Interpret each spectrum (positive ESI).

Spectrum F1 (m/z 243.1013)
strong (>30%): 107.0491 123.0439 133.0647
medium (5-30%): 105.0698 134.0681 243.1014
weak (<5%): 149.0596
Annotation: Equol, C15H14O3, [M+H]+, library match (level 2). SMILES Oc1ccc(C2COc3cc(O)ccc3C2)cc1. Compound class: Phenylpropanoids and polyketides / Isoflavonoids. It comes off at 249 s.
Annotated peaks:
243.1014 = precursor
149.0596 = C9H9O2+ (piece *C1COc2cc(O)ccc2C1)
133.0647 = C9H9O+
123.0439 = C7H7O2+
107.0491 = C7H7O+ hydroxybenzyl
105.0698 = C8H9+

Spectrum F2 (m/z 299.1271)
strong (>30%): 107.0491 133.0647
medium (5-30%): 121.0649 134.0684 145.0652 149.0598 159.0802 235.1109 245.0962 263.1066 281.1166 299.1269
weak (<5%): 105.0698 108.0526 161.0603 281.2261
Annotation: Enterolactone, C18H18O4, [M+H]+, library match (level 2). SMILES c1ccc(CC2C(=O)OCC2Cc2cccc(O)c2)cc1O Stereochemistry is not determined. Compound class: Furanoid lignans. It comes off at 253 s.
Annotated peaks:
299.1269 = precursor
281.1166 = C18H17O3+
263.1066 = C18H15O2+
245.0962 = C18H13O+
235.1109 = C17H15O+
161.0603 = C10H9O2+
159.0802 = C11H11O+
149.0598 = C9H9O2+
145.0652 = C10H9O+
133.0647 = C9H9O+
121.0649 = C8H9O+
107.0491 = C7H7O+ (piece *Cc1cccc(O)c1)
105.0698 = C8H9+

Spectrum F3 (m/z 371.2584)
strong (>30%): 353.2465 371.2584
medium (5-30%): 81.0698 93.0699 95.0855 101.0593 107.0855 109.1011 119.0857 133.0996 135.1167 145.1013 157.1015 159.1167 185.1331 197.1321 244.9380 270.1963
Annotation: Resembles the [M+H-H2O]+ spectrum of ChenoDeoxyCholic acid (CC(CCC(=O)O)C1CCC2C3C(O)CC4CC(O)CCC4(C)C3CCC12C, m/z 375.2894); the precursor differs by -H4. Ion formula C24H35O3+. Treat the relationship as a lead only. It comes off at 254 s.
Annotated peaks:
371.2584 = precursor
353.2465 = C24H33O2+
197.1321 = C15H17+
185.1331 = C14H17+
159.1167 = C12H15+
157.1015 = C12H13+
145.1013 = C11H13+
135.1167 = C10H15+
119.0857 = C9H11+
109.1011 = C8H13+
107.0855 = C8H11+
101.0593 = C5H9O2+
95.0855 = C7H11+
93.0699 = C7H9+
81.0698 = C6H9+

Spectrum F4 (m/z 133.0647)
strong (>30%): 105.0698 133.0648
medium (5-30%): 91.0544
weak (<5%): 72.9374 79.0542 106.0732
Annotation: Composition C9H9O+; not identified further. (p = 1.00). It comes off at 254 s.
Annotated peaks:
133.0648 = precursor
105.0698 = C8H9+
91.0544 = C7H7+
79.0542 = C6H7+

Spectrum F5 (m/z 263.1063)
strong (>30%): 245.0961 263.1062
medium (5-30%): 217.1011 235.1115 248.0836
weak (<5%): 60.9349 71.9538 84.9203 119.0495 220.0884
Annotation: Composition C18H15O2+; not identified further. (p = 1.00). It comes off at 255 s.
Annotated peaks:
263.1062 = precursor
248.0836 = C17H12O2+•
245.0961 = C18H13O+
235.1115 = C17H15O+
217.1011 = C17H13+
119.0495 = C8H7O+

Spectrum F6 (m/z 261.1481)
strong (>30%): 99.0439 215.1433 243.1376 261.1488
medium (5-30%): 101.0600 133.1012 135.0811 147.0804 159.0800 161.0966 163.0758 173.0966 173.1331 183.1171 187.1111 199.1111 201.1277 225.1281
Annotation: Composition C16H21O3+; not identified further. (p = 1.00). It comes off at 256 s.
Annotated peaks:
261.1488 = precursor
243.1376 = C16H19O2+
225.1281 = C16H17O+
215.1433 = C15H19O+
201.1277 = C14H17O+
199.1111 = C14H15O+
187.1111 = C13H15O+
183.1171 = C14H15+
173.1331 = C13H17+
173.0966 = C12H13O+
163.0758 = C10H11O2+
161.0966 = C11H13O+
159.0800 = C11H11O+
147.0804 = C10H11O+
135.0811 = C9H11O+
133.1012 = C10H13+
101.0600 = C5H9O2+
99.0439 = C5H7O2+

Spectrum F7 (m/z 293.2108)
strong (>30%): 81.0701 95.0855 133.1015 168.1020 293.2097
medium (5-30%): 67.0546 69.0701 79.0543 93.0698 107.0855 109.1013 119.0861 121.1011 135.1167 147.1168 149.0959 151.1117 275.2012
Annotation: Composition C18H29O3+; not identified further. Class: Fatty Acyls. (p = 1.00). It comes off at 257 s.
Annotated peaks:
293.2097 = precursor
275.2012 = C18H27O2+
151.1117 = C10H15O+
149.0959 = C10H13O+
147.1168 = C11H15+
135.1167 = C10H15+
133.1015 = C10H13+
121.1011 = C9H13+
119.0861 = C9H11+
109.1013 = C8H13+
107.0855 = C8H11+
95.0855 = C7H11+
93.0698 = C7H9+
81.0701 = C6H9+
79.0543 = C6H7+
69.0701 = C5H9+
67.0546 = C5H7+

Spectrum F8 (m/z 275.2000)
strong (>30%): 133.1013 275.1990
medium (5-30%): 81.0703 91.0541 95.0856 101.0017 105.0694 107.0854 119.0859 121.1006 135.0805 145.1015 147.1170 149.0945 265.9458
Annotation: Composition C18H27O2+; not identified further. Class: Fatty Acyls. (p = 1.00) Possibly an in-source product of F7. It comes off at 257 s.
Annotated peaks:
275.1990 = precursor
147.1170 = C11H15+
145.1015 = C11H13+
135.0805 = C9H11O+
133.1013 = C10H13+
121.1006 = C9H13+
119.0859 = C9H11+
107.0854 = C8H11+
105.0694 = C8H9+
95.0856 = C7H11+
91.0541 = C7H7+
81.0703 = C6H9+

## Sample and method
Organism: Rattus norvegicus
MS platform: Q Exactive
Sample: material: cecum; method: C18 reverse phase, positive mode, Q Exactive; extract: 50% MeOH; setting: site MI
Study: CMI - SEED - Cecum Metabolomics
Keywords: rat, cecum, SEED, CMI
